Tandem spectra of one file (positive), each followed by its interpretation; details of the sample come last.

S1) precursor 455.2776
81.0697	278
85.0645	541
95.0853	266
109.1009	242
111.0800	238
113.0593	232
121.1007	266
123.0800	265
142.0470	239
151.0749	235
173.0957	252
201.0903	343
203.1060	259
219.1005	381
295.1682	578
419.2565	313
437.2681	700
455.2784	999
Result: Tentative composition C28H39O5+. Confidence 0.88. tR 5.3 min.
Peak assignments: 455.2784 C28H39O5+ (precursor); 437.2681 C28H37O4+; 419.2565 C28H35O3+; 295.1682 C20H23O2+; 219.1005 C13H15O3+; 203.1060 C13H15O2+; 201.0903 C13H13O2+; 173.0957 C12H13O+; 151.0749 C9H11O2+; 123.0800 C8H11O+; 121.1007 C9H13+; 113.0593 C6H9O2+; 111.0800 C7H11O+; 109.1009 C8H13+; 95.0853 C7H11+; 85.0645 C5H9O+; 81.0697 C6H9+

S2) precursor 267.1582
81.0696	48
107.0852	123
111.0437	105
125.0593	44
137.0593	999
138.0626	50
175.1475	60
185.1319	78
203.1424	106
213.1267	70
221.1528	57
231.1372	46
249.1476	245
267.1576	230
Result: The ion is C15H23O4+. Confidence 1.00. tR 5.3 min.
Peak assignments: 267.1576 C15H23O4+ (precursor); 249.1476 C15H21O3+; 231.1372 C15H19O2+; 221.1528 C14H21O2+; 213.1267 C15H17O+; 203.1424 C14H19O+; 185.1319 C14H17+; 175.1475 C13H19+; 137.0593 C8H9O2+; 125.0593 C7H9O2+; 111.0437 C6H7O2+; 107.0852 C8H11+; 81.0696 C6H9+

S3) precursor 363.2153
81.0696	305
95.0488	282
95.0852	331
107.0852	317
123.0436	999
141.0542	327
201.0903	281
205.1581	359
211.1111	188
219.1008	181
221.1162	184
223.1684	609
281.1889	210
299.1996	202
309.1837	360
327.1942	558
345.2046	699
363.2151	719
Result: Ion C21H31O5+, likely [M+H]+ of C21H30O5; structure open. Confidence 0.97. tR 5.4 min.
Candidates for C21H30O5 [M+H]+, with the chance of each: Tricycloalternarene K, CC(CCCC(C)C1=CCC2(C)OC3=C(CC12)C(=O)CCC3O)C(=O)O (8%); CC(CCCC(C)C1=CCC2(C)OC3=C(CC12)C(=O)C(O)CC3)C(=O)O (4%); CC(C=O)=CCCC(C)C1=CCC(C)(O)C1CC1=C(O)CCC(O)C1=O (3%); other (85%)
Peak assignments: 363.2151 C21H31O5+ (precursor); 345.2046 C21H29O4+; 327.1942 C21H27O3+; 309.1837 C21H25O2+; 299.1996 C20H27O2+; 281.1889 C20H25O+; 223.1684 C14H23O2+; 221.1162 C13H17O3+; 219.1008 C13H15O3+; 205.1581 C14H21O+; 201.0903 C13H13O2+; 141.0542 C7H9O3+; 123.0436 C7H7O2+; 107.0852 C8H11+; 95.0852 C7H11+; 95.0488 C6H7O+; 81.0696 C6H9+

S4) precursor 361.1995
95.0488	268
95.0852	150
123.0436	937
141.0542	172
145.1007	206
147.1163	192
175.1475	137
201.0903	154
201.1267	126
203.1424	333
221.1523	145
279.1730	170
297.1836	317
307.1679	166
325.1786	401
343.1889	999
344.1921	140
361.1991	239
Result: The ion is C21H29O5+. Confidence 1.00. tR 5.3 min.
Peak assignments: 361.1991 C21H29O5+ (precursor); 343.1889 C21H27O4+; 325.1786 C21H25O3+; 307.1679 C21H23O2+; 297.1836 C20H25O2+; 279.1730 C20H23O+; 221.1523 C14H21O2+; 203.1424 C14H19O+; 201.1267 C14H17O+; 201.0903 C13H13O2+; 175.1475 C13H19+; 147.1163 C11H15+; 145.1007 C11H13+; 141.0542 C7H9O3+; 123.0436 C7H7O2+; 95.0852 C7H11+; 95.0488 C6H7O+

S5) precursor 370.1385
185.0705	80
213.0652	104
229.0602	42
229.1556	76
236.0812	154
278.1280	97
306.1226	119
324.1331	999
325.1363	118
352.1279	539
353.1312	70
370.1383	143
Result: Ion C19H20N3O5+, likely [M+H]+ of C19H19N3O5; structure open. Confidence 1.00. tR 5.3 min.
Peak assignments: 370.1383 C19H20N3O5+ (precursor); 352.1279 C19H18N3O4+; 324.1331 C18H18N3O3+; 306.1226 C18H16N3O2+; 278.1280 C17H16N3O+; 236.0812 C14H10N3O+; 229.0602 C12H9N2O3+; 213.0652 C12H9N2O2+; 185.0705 C11H9N2O+

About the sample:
Sample origin: Alternaria
Acquired on: Q Exactive
This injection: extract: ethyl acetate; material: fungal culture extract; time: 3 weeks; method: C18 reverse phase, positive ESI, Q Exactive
Study: Chemical and Genetic Fungal Diversity
Keywords: LCMS, ALTERNARIA
Repository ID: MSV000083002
